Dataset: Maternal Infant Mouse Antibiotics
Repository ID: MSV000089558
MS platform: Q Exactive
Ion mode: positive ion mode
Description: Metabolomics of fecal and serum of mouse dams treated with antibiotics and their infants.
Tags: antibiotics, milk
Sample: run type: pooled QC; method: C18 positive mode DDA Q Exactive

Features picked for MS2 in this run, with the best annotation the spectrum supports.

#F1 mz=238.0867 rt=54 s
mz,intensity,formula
238.0867,100,C15H12NO2+ precursor
210.0918,1,C14H12NO+ (CO lost)
210.0553,3,C13H8NO2+ (C2H4 lost)
194.1181,1,
163.0757,22,
149.0601,14,C9H9O2+ (C6H3N lost)
135.0442,1,C8H7O2+ (C7H5N lost)
105.0337,29,C7H5O+ (C8H7NO lost)
101.0598,3,
90.9767,2,
73.0288,2,C3H5O2+ (C12H7N lost)
60.0813,1,
59.0497,8,
58.0657,2,
ID: Ion formula C15H12NO2+; adduct and structure open. (p = 0.99)

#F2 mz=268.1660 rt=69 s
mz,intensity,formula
268.1662,56,C13H22N3O3+ precursor
226.1555,33,C11H20N3O2+ (C2H2O lost)
209.1288,100,C11H17N2O2+ (C2H5NO lost)
208.1443,5,C11H18N3O+ (C2H4O2 lost)
181.8269,6,
163.0757,19,C10H11O2+ (C3H11N3O lost)
149.0598,6,C9H9O2+ (C4H13N3O lost)
125.0713,9,C6H9N2O+ (C7H13NO2 lost)
105.0336,15,C7H5O+ (C6H17N3O2 lost)
90.9770,5,
87.0443,8,C4H7O2+ (C9H15N3O lost)
84.0813,6,C5H10N+ (C8H12N2O3 lost)
61.9515,5,
ID: Likely formula C13H21N3O3 ([M+H]+, ion C13H22N3O3+). (p = 0.90).
Chance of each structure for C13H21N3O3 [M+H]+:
- CC(=O)NCCCCC1NC(=O)C2CCCN2C1=O (in silico) (21%)
- other (79%)

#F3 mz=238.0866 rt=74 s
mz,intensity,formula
238.0867,100,C15H12NO2+ precursor
210.0555,2,C13H8NO2+ (C2H4 lost)
194.1182,2,
181.0499,2,
163.0756,22,
149.0600,18,C9H9O2+ (C6H3N lost)
105.0337,34,C7H5O+ (C8H7NO lost)
101.0598,4,
90.9768,2,
89.0599,1,
87.0441,2,
84.9598,1,
73.0287,2,C3H5O2+ (C12H7N lost)
59.0497,11,
ID: Ion formula C15H12NO2+; adduct and structure open. (p = 0.99)

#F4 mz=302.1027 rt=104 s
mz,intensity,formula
302.1028,15,C16H16NO5+ precursor
259.1162,13,
258.1130,100,C15H16NO3+ (CO2 lost)
241.1056,9,
240.1023,70,C15H14NO2+ (CH2O3 lost)
199.0951,6,
198.0916,29,C13H12NO+ (C3H4O4 lost)
186.1267,3,
163.0757,17,C10H11O2+ (C6H5NO3 lost)
111.1322,3,
105.0338,7,C7H5O+ (C9H11NO4 lost)
89.9384,3,
ID: Best formula C16H15NO5 as [M+H]+; not identified further.

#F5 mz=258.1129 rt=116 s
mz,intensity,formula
258.1129,100,C15H16NO3+ precursor
240.1022,26,C15H14NO2+ (H2O lost)
226.0866,13,C14H12NO2+ (CH4O lost)
198.0918,6,C13H12NO+ (C2H4O2 lost)
163.8593,3,
140.0680,4,
95.8739,2,
76.0281,3,
63.0771,3,
62.0661,2,
ID: Likely formula C15H15NO3 ([M+H]+, ion C15H16NO3+). (p = 0.90)
